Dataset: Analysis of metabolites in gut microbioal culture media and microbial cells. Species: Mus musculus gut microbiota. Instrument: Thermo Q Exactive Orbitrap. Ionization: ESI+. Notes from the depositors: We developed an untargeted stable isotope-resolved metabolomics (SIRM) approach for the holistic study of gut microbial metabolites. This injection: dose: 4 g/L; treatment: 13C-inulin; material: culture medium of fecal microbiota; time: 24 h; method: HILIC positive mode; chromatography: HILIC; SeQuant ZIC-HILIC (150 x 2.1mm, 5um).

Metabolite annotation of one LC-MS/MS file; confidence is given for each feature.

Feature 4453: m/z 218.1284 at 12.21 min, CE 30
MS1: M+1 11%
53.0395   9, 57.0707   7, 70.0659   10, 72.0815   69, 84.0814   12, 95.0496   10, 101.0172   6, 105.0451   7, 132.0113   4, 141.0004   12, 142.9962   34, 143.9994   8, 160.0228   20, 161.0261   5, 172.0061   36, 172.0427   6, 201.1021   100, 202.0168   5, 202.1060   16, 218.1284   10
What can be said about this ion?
C12H16N3O+; most likely C12H15N3O as [M+H]+. No structure assigned. Estimated probability 0.92.
Possible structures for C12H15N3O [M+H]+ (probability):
- 0.12 3-(4-aminobutyl)quinazolin-4-one, NCCCCn1cnc2ccccc2c1=O
- 0.04 N-(4-aminobutyl)-4-cyanobenzamide, N#Cc1ccc(C(=O)NCCCCN)cc1 (in silico)
- 0.84 not listed
Peaks:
- 53.0395 = C4H5+
- 57.0707 = C4H9+
- 70.0659 = C4H8N+
- 72.0815 = C4H10N+
- 84.0814 = C5H10N+
- 95.0496 = C6H7O+
- 105.0451 = C6H5N2+
- 201.1021 = C12H13N2O+
- 218.1284 = precursor

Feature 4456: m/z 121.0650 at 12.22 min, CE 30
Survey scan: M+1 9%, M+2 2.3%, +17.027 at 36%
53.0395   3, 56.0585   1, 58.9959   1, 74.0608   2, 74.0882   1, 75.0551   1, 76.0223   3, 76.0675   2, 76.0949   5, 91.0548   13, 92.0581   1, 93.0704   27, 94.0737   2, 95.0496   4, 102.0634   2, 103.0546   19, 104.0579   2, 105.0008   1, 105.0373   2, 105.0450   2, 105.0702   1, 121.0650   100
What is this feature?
The ion is C8H9O+. Estimated probability 1.00.
Peaks:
- 53.0395 = C4H5+
- 91.0548 = C7H7+
- 93.0704 = C7H9+
- 95.0496 = C6H7O+
- 103.0546 = C8H7+
- 121.0650 = precursor

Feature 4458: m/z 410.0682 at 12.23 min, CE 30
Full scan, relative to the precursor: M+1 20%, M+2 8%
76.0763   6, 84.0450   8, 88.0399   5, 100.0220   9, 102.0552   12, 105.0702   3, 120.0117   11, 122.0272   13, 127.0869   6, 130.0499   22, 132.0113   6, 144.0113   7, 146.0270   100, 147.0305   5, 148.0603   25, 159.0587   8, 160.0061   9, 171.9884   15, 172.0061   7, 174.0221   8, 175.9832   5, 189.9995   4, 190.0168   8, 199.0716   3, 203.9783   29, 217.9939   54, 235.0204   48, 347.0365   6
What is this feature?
Formula C13H19N3O8S2 ([M+H]+), rings plus double bonds: 6. No structure assigned.
Peaks:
- 76.0763 = C3H10NO+
- 84.0450 = C4H6NO+
- 88.0399 = C3H6NO2+
- 100.0220 = C4H6NS+
- 102.0552 = C4H8NO2+
- 120.0117 = C3H6NO2S+
- 122.0272 = C3H8NO2S+
- 127.0869 = C6H11N2O+
- 130.0499 = C5H8NO3+
- 132.0113 = C4H6NO2S+
- 144.0113 = C5H6NO2S+
- 146.0270 = C5H8NO2S+
- 148.0603 = C5H10NO4+
- 159.0587 = C6H11N2OS+
- 160.0061 = C5H6NO3S+
- 172.0061 = C6H6NO3S+
- 174.0221 = C6H8NO3S+
- 190.0168 = C6H8NO4S+
- 347.0365 = C12H15N2O6S2+

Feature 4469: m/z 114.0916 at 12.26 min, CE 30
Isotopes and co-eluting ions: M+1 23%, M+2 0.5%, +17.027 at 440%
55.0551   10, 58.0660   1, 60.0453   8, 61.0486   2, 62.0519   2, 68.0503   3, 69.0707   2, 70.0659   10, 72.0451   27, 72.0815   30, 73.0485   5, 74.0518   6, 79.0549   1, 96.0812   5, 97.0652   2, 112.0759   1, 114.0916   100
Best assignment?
No confident match or formula.

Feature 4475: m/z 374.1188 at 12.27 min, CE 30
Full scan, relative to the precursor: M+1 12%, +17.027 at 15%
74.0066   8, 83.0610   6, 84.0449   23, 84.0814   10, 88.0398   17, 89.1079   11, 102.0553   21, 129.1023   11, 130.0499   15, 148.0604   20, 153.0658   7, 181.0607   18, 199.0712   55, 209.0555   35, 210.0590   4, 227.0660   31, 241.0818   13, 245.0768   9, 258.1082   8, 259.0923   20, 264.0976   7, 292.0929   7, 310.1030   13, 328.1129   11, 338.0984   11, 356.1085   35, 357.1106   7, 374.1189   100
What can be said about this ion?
Best ion formula, uncertain: C14H20N3O9+. Estimated probability 0.79.
Peaks:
- 83.0610 = C4H7N2+
- 84.0449 = C4H6NO+
- 84.0814 = C5H10N+
- 88.0398 = C3H6NO2+
- 89.1079 = C4H13N2+
- 102.0553 = C4H8NO2+
- 129.1023 = C6H13N2O+
- 130.0499 = C5H8NO3+
- 148.0604 = C5H10NO4+
- 153.0658 = C7H9N2O2+
- 181.0607 = C8H9N2O3+
- 199.0712 = C8H11N2O4+
- 209.0555 = C9H9N2O4+
- 227.0660 = C9H11N2O5+
- 241.0818 = C10H13N2O5+
- 245.0768 = C9H13N2O6+
- 258.1082 = C10H16N3O5+
- 259.0923 = C10H15N2O6+
- 264.0976 = C12H14N3O4+
- 292.0929 = C13H14N3O5+
- 310.1030 = C13H16N3O6+
- 328.1129 = C13H18N3O7+
- 338.0984 = C14H16N3O7+
- 356.1085 = C14H18N3O8+
- 374.1189 = precursor

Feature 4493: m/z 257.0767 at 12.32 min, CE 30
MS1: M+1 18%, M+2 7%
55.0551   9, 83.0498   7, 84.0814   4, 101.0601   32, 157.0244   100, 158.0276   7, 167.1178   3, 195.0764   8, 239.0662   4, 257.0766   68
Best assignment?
Best ion formula, uncertain: C10H13N2O6+. Estimated probability 0.84.
Peaks:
- 55.0551 = C4H7+
- 83.0498 = C5H7O+
- 101.0601 = C5H9O2+
- 157.0244 = C5H5N2O4+
- 195.0764 = C9H11N2O3+
- 239.0662 = C10H11N2O5+
- 257.0766 = precursor

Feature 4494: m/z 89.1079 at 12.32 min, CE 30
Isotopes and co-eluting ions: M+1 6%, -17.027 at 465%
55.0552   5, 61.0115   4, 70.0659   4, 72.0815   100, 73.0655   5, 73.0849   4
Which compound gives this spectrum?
The ion is C4H13N2+. Class: Organonitrogen compounds. Estimated probability 1.00.
Possible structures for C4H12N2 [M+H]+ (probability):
- 0.36 1,1-Dimethylethylenediamine, CN(C)CCN
- 0.07 Putrescine, NCCCCN
- 0.57 not listed
Peaks:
- 72.0815 = C4H10N+

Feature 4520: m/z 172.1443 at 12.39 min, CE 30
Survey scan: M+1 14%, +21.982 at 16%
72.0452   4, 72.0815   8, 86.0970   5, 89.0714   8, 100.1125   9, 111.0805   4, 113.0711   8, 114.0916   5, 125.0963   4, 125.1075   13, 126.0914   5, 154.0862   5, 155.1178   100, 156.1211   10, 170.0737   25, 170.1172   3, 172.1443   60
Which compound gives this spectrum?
The ion is C8H18N3O+. Estimated probability 0.97.
Peaks:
- 72.0815 = C4H10N+
- 86.0970 = C5H12N+
- 89.0714 = C3H9N2O+
- 100.1125 = C6H14N+
- 113.0711 = C5H9N2O+
- 114.0916 = C6H12NO+
- 125.1075 = C7H13N2+
- 126.0914 = C7H12NO+
- 155.1178 = C8H15N2O+
- 172.1443 = precursor

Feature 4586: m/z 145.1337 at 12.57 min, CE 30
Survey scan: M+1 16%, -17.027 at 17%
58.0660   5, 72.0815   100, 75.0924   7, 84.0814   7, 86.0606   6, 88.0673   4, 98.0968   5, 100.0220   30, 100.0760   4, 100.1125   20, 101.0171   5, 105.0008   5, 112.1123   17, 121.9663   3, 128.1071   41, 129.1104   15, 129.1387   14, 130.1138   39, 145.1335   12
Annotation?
C7H17N2O+; most likely C7H16N2O as [M+H]+. No structure assigned. Estimated probability 0.92.
Possible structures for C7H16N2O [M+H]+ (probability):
- 0.17 N-(4-aminobutyl)propanamide, CCC(=O)NCCCCN (in silico)
- 0.83 not listed
Peaks:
- 58.0660 = C3H8N+
- 72.0815 = C4H10N+
- 75.0924 = C3H11N2+
- 84.0814 = C5H10N+
- 86.0606 = C4H8NO+
- 98.0968 = C6H12N+
- 100.1125 = C6H14N+
- 128.1071 = C7H14NO+
- 145.1335 = precursor

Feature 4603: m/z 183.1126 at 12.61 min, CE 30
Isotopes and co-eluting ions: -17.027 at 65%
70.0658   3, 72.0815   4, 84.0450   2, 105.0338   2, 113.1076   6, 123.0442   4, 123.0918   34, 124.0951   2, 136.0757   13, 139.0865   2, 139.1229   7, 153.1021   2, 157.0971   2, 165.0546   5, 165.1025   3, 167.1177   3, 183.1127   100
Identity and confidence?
The ion is C9H15N2O2+. Estimated probability 0.99.
Peaks:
- 70.0658 = C4H8N+
- 72.0815 = C4H10N+
- 84.0450 = C4H6NO+
- 105.0338 = C7H5O+
- 113.1076 = C6H13N2+
- 123.0442 = C7H7O2+
- 123.0918 = C7H11N2+
- 136.0757 = C8H10NO+
- 139.0865 = C7H11N2O+
- 139.1229 = C8H15N2+
- 153.1021 = C8H13N2O+
- 157.0971 = C7H13N2O2+
- 165.1025 = C9H13N2O+
- 183.1127 = precursor

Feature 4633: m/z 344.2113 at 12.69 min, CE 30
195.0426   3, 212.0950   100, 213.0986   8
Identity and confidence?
Not annotated.

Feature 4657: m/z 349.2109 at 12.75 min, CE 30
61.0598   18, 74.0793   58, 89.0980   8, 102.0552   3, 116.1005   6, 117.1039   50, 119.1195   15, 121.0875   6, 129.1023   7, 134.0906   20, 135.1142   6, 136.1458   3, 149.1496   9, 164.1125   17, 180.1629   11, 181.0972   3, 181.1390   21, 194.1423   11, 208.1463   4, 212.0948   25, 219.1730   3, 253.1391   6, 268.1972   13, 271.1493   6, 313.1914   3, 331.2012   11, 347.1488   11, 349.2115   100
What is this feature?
Unknown.

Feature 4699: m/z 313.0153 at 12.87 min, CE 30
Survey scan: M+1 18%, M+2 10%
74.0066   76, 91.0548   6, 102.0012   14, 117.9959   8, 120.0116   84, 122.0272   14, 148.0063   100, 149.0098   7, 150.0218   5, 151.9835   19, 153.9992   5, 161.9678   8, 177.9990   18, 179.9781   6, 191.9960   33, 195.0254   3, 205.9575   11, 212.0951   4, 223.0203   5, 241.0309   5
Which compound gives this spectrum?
C8H13N2O7S2+; most likely C8H12N2O7S2 as [M+H]+. No structure assigned. Class: Carboxylic acids and derivatives. Estimated probability 1.00.
Possible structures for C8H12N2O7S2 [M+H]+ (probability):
- 0.46 NC(CSSCC(NC(=O)C(=O)O)C(=O)O)C(=O)O
- 0.05 NC(CSSCC(N)C(=O)OC(=O)O)C(=O)OC=O
- 0.49 not listed
Peaks:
- 74.0066 = C2H4NS+
- 91.0548 = C7H7+
- 102.0012 = C3H4NOS+
- 117.9959 = C3H4NO2S+
- 120.0116 = C3H6NO2S+
- 122.0272 = C3H8NO2S+
- 148.0063 = C4H6NO3S+
- 150.0218 = C4H8NO3S+
- 179.9781 = C4H6NO3S2+
- 191.9960 = C5H6NO5S+
- 205.9575 = C5H4NO4S2+
- 223.0203 = C6H11N2O3S2+
- 241.0309 = C6H13N2O4S2+

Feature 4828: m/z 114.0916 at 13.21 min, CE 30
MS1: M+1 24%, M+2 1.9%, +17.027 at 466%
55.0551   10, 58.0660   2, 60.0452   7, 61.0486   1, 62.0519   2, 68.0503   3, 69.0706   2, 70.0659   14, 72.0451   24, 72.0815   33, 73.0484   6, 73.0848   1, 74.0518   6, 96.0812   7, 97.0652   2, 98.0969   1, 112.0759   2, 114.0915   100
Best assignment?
Not annotated.

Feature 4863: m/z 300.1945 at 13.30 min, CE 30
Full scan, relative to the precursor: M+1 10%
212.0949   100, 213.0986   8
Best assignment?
Not annotated.

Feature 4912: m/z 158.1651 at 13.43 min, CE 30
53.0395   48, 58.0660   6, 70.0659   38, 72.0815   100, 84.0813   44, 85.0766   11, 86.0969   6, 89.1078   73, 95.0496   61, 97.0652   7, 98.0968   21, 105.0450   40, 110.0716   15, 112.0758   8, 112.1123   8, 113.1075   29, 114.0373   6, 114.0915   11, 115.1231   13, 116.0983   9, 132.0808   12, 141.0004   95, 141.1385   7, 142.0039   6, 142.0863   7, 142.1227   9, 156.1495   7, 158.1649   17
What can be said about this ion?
The ion is C8H20N3+. Estimated probability 0.92.
Peaks:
- 53.0395 = C4H5+
- 58.0660 = C3H8N+
- 70.0659 = C4H8N+
- 72.0815 = C4H10N+
- 84.0813 = C5H10N+
- 85.0766 = C4H9N2+
- 86.0969 = C5H12N+
- 89.1078 = C4H13N2+
- 98.0968 = C6H12N+
- 112.1123 = C7H14N+
- 113.1075 = C6H13N2+
- 115.1231 = C6H15N2+
- 141.1385 = C8H17N2+
- 158.1649 = precursor

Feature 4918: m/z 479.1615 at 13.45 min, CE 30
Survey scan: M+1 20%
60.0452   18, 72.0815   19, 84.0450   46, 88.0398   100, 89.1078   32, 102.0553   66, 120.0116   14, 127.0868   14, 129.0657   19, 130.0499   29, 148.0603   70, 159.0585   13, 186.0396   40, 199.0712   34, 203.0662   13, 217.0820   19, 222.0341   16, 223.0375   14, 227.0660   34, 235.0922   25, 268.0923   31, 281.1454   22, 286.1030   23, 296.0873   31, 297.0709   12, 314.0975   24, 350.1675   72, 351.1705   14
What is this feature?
C17H27N4O12+; most likely C17H26N4O12 as [M+H]+. No structure assigned. Class: Polypeptides. Estimated probability 0.99.
Possible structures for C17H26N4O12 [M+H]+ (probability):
- 0.10 NC(CCC(=O)O)C(=O)NC(CC(=O)O)C(=O)NC(CO)C(=O)NC(CCC(=O)O)C(=O)O (in silico)
- 0.90 not listed
Peaks:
- 60.0452 = C2H6NO+
- 72.0815 = C4H10N+
- 84.0450 = C4H6NO+
- 88.0398 = C3H6NO2+
- 89.1078 = C4H13N2+
- 102.0553 = C4H8NO2+
- 127.0868 = C6H11N2O+
- 129.0657 = C5H9N2O2+
- 130.0499 = C5H8NO3+
- 148.0603 = C5H10NO4+
- 186.0396 = C7H8NO5+
- 199.0712 = C8H11N2O4+
- 203.0662 = C7H11N2O5+
- 217.0820 = C8H13N2O5+
- 227.0660 = C9H11N2O5+
- 235.0922 = C8H15N2O6+
- 268.0923 = C11H14N3O5+
- 281.1454 = C9H21N4O6+
- 286.1030 = C11H16N3O6+
- 296.0873 = C12H14N3O6+
- 297.0709 = C12H13N2O7+
- 314.0975 = C12H16N3O7+

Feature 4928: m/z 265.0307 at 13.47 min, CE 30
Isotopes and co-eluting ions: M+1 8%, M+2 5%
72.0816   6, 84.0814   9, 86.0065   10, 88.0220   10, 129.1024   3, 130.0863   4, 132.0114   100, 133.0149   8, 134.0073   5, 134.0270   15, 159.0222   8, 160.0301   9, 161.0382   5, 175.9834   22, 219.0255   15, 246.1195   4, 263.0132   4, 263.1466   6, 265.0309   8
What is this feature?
The ion is C8H13N2O4S2+. Class: Carboxylic acids and derivatives. Estimated probability 0.99.
Peaks:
- 72.0816 = C4H10N+
- 84.0814 = C5H10N+
- 86.0065 = C3H4NS+
- 88.0220 = C3H6NS+
- 132.0114 = C4H6NO2S+
- 134.0270 = C4H8NO2S+
- 159.0222 = C5H7N2O2S+
- 161.0382 = C5H9N2O2S+
- 175.9834 = C5H6NO2S2+
- 219.0255 = C7H11N2O2S2+
- 265.0309 = precursor

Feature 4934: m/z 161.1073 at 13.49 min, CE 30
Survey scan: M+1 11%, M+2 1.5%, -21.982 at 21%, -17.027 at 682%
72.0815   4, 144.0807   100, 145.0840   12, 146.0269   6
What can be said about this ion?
C10H13N2+; most likely C10H12N2 as [M+H]+. No structure assigned. Class: Indoles and derivatives. Estimated probability 0.99.
Possible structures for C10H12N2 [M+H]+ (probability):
- 0.45 Tryptamine, NCCc1c[nH]c2ccccc12
- 0.55 not listed
Peaks:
- 72.0815 = C4H10N+
- 144.0807 = C10H10N+

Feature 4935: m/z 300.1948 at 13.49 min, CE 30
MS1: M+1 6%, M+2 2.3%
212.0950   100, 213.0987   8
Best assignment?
Unassigned.
